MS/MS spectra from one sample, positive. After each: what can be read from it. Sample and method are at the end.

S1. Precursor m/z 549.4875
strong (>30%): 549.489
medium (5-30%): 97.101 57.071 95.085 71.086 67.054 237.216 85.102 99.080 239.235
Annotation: The ion is C35H65O4+. (p = 0.97).

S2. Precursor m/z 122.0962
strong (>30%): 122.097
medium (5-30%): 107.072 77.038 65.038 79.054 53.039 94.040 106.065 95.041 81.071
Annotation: Likely formula C8H11N ([M+H]+, ion C8H12N+). (p = 0.94).
Chance of each structure for C8H11N [M+H]+: 0.35 2,4,6-Trimethylpyridine, Cc1cc(C)nc(C)c1 | 0.07 2,3,6-trimethylpyridine, Cc1ccc(C)c(C)n1 | 0.58 none of these

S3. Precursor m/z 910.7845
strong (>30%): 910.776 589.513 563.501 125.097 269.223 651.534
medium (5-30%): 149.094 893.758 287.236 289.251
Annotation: Precursor ion composition C58H104NO6+; no structure assigned.

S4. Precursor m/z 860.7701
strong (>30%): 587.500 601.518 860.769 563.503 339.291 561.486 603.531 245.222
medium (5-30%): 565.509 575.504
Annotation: The ion is C54H102NO6+. (p = 1.00).

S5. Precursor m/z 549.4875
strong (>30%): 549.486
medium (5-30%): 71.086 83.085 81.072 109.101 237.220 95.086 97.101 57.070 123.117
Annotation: Likely formula C35H66O5 ([M+H-H2O]+, ion C35H65O4+). Class: Glycerolipids. (p = 0.92).

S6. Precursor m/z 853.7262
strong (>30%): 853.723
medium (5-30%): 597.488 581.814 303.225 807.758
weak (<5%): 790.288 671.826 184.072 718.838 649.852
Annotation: Not annotated.

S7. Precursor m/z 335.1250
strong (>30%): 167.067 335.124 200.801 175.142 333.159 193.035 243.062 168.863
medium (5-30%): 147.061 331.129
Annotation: Not annotated.

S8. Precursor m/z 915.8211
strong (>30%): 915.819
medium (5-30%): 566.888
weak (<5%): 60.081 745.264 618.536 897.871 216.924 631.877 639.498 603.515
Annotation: No confident match or formula.

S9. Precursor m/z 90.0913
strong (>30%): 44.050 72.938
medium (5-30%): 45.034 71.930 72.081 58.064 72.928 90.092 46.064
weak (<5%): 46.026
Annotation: Likely formula C4H11NO ([M+H]+, ion C4H12NO+). (p = 0.98).
Chance of each structure for C4H11NO [M+H]+: 0.34 2-(ethylamino)ethanol, CCNCCO | 0.19 Dimethylethanolamine, CN(C)CCO | 0.47 none of these

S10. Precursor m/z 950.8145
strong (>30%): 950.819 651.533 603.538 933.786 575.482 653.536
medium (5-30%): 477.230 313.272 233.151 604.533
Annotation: The ion is C61H108NO6+. (p = 1.00).

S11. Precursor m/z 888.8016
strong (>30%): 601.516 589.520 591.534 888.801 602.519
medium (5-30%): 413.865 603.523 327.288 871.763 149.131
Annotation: The ion is C56H106NO6+. (p = 0.99).

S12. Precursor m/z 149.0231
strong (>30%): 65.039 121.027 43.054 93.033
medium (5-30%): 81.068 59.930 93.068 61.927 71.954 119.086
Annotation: The ion is C8H5O3+. (p = 1.00).

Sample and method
Organism: Homo sapiens
Acquired on: 6545 Q-TOF LC/MS
Dataset: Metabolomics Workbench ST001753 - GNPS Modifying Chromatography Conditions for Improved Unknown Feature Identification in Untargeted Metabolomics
